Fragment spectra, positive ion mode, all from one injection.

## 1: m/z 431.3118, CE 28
106.0498 58 C3H8NO3+
116.0341 14 C4H6NO3+
145.0605 100 C5H9N2O3+
163.0710 15 C5H11N2O4+
280.2626 17 C18H34NO+ (loss of C4H9NO5)
298.2728 13
326.2679 63 C19H36NO3+ (loss of C3H7NO3)
327.2713 16
413.2998 72 C22H41N2O5+ (loss of H2O)
414.3024 18
Call: C22H43N2O6+; most likely C22H42N2O6 as [M+H]+. No structure assigned.
Possible structures for C22H42N2O6 [M+H]+ (probability): N-3-hydroxy-13-methyl-hexadecanoyl glycyl-serine, CC(C)CCCCCCCCCCCC(O)CC(=O)NCC(=O)NC(CO)C(=O)O, p=0.30 | CCCCCCCCCCCCCCC(O)CC(=O)NCC(=O)NC(CO)C(=O)O (in silico), p=0.03 | CCCC(C)CCCCCCCCCC(O)CC(=O)NCC(=O)NC(CO)C(=O)O, p=0.03 | none of these, p=0.64

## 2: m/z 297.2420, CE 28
57.0702 74 C4H9+
71.0858 79 C5H11+
81.0700 55 C6H9+
95.0856 56 C7H11+
121.1010 58 C9H13+ (loss of C9H20O3)
141.1271 76 C9H17O+ (loss of C9H16O2)
279.2312 100 C18H31O2+ (loss of H2O)
Call: Composition C18H33O3+; not identified further.

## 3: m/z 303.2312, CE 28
81.0701 22 C6H9+
95.0855 25 C7H11+
119.0854 25 C9H11+ (loss of C11H20O2)
121.1012 42 C9H13+ (loss of C11H18O2)
161.1322 24 C12H17+ (loss of C8H14O2)
172.0755 40
189.1634 25 C14H21+ (loss of C6H10O2)
229.1945 29 C17H25+ (loss of C3H6O2)
285.2201 21
303.2310 100 precursor
Call: Composition C20H31O2+; not identified further.

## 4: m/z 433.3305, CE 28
147.1165 11 C11H15+
161.1322 8 C12H17+
255.2101 59 C19H27+ (loss of C8H18O4)
256.2134 12
271.2048 12 C19H27O+ (loss of C8H18O3)
273.2206 100 C19H29O+ (loss of C8H16O3)
274.2239 19
415.3197 32 C27H43O3+ (loss of H2O)
416.3233 9
433.3300 56 precursor
Call: Composition C27H45O4+; not identified further.

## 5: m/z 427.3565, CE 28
81.0701 23 C6H9+
95.0856 48 C7H11+
109.1011 45 C8H13+
121.1010 29 C9H13+
149.0959 26 C10H13O+
177.1633 32 C13H21+
189.1634 27 C14H21+
203.1790 26 C15H23+
409.3460 29 C29H45O+ (loss of H2O)
427.3569 100 precursor
Call: Composition C29H47O2+; not identified further.

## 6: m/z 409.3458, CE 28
95.0856 18 C7H11+
107.0855 8 C8H11+
109.1012 15 C8H13+
121.1011 14 C9H13+
177.1634 20 C13H21+
189.1632 9 C14H21+
201.1631 12 C15H21+
203.1790 9 C15H23+
391.3349 15 C29H43+ (loss of H2O)
409.3458 100 precursor
Call: Composition C29H45O+; not identified further. Possibly an in-source product of scan 5.

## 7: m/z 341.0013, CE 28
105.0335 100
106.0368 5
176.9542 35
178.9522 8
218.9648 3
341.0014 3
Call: Unknown.

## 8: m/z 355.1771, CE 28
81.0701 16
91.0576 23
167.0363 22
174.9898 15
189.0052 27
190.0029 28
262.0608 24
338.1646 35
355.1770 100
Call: Not annotated.
